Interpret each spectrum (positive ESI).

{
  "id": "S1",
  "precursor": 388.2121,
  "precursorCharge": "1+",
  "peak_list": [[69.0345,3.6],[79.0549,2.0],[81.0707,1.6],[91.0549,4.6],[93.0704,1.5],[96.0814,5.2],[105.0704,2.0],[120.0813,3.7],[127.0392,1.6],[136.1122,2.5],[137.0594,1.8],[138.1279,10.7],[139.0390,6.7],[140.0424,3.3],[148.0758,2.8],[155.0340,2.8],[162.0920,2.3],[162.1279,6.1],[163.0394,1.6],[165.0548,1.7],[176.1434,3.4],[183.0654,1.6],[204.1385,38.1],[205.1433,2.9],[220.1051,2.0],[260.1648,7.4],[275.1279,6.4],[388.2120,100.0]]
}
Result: Fragment formulas: 260.1648 C16H22NO2+, 204.1385 C13H18NO+, 138.1279 C9H16N+. Ion formula C22H30NO5+; adduct and structure open. (p = 1.00). Energy setting: 27.5.

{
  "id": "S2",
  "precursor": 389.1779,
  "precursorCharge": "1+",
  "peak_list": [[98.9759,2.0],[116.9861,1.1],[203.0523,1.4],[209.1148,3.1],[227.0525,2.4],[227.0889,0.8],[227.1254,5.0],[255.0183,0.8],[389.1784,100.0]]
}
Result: Fragments: 227.1254 C10H20NaO4+, 227.0525 C8H12NaO6+, 209.1148 C10H18NaO3+, 203.0523 C6H12NaO6+. C16H30NaO9+; most likely C16H30O9 as [M+Na]+. No structure assigned. (p = 0.94). Energy setting: 27.5.

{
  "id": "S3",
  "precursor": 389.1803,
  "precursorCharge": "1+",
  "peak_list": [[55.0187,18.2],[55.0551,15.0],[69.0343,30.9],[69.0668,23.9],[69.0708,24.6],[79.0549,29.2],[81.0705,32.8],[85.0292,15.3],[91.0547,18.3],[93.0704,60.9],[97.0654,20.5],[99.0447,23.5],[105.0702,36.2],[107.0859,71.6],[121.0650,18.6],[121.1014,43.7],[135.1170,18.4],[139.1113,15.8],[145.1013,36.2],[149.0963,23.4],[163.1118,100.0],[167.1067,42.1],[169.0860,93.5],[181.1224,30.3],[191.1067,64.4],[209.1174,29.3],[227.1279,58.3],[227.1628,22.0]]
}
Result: C18H29O9+; most likely C18H28O9 as [M+H]+. No structure assigned. (p = 0.91). Energy setting: 27.5.

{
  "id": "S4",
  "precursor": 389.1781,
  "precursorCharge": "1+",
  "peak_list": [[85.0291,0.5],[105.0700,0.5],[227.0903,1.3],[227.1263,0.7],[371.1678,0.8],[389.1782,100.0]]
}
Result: Assigned ions: 371.1678 C16H28NaO8+, 227.1263 C10H20NaO4+, 227.0903 C9H16NaO5+, 85.0291 C4H5O2+. Ion formula C16H30NaO9+; adduct and structure open. (p = 0.94). Energy setting: 27.5.
Structure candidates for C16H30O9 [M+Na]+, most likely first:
  0.10 7-Methyl-3-methylene-1,2,6,7-octanetetrol 2-glucoside, C=C(CCC(O)C(C)(C)O)C(CO)OC1OC(CO)C(O)C(O)C1O
  0.04 C=C(CCC(O)C(C)(C)O)C(O)COC1OC(CO)C(O)C(O)C1O
  0.86 not listed

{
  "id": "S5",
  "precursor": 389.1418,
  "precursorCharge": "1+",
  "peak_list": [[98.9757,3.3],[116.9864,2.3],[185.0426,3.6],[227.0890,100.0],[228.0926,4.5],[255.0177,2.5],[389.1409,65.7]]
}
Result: C15H26NaO10+; most likely C15H26O10 as [M+Na]+. No structure assigned. Class: Fatty Acyls. (p = 0.91). Energy setting: 27.5.

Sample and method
Organism listed for the study: Schisandra chinensis
MS platform: Q Exactive
Data set: Reference metabolome of Schisandra chinensis, several tissues, redundant spectra removed
